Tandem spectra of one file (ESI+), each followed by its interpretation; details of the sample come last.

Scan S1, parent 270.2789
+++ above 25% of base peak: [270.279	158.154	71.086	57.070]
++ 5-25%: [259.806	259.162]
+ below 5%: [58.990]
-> Likely formula C17H35NO ([M+H]+, ion C17H36NO+). Confidence 0.96. Elutes at 10.8 min.
Possible structures for C17H35NO [M+H]+ (probability): N,N-bis(2-ethylhexyl)formamide, CCCCC(CC)CN(C=O)CC(CC)CCCC, p=18% | N,N-dioctylformamide, CCCCCCCCN(C=O)CCCCCCCC, p=6% | N-octylnonanamide, CCCCCCCCNC(=O)CCCCCCCC, p=4% | not listed, p=72%
Peaks: 57.070: C4H9+ | 71.086: C5H11+ | 158.154: C9H20NO+ | 270.279: precursor

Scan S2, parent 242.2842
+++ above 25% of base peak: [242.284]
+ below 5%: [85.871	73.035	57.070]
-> The ion is C16H36N+. Class: Organonitrogen compounds. Confidence 1.00. Elutes at 10.6 min.
Peaks: 57.070: C4H9+ | 242.284: precursor

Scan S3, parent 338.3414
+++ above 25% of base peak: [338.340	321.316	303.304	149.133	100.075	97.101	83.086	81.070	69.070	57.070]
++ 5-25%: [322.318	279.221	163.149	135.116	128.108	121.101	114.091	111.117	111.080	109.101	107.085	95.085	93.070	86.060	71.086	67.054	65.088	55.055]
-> FA 22:1 amide, C22H43NO, [M+H]+ (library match). (fatty acid amide). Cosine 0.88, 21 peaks. Elutes at 10.9 min.
Peaks: 55.055: C4H7+ | 57.070: C4H9+ | 67.054: C5H7+ | 69.070: C5H9+ | 71.086: C5H11+ | 81.070: C6H9+ | 83.086: C6H11+ | 93.070: C7H9+ | 95.085: C7H11+ | 97.101: C7H13+ | 100.075: C5H10NO+ | 107.085: C8H11+ | 109.101: C8H13+ | 111.080: C7H11O+ | 111.117: C8H15+ | 121.101: C9H13+ | 135.116: C10H15+ | 149.133: C11H17+ | 163.149: C12H19+ | 303.304: C22H39+ | 321.316: C22H41O+ | 338.340: precursor

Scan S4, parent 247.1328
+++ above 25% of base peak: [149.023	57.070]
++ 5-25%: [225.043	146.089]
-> The ion is C15H19O3+. Class: Benzene and substituted derivatives. Confidence 1.00. Elutes at 10.8 min.
Peaks: 57.070: C4H9+ | 149.023: C8H5O3+

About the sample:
MS platform: Q Exactive
Run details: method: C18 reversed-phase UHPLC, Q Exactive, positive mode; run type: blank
Data set: SEED - Rat Cecum
MassIVE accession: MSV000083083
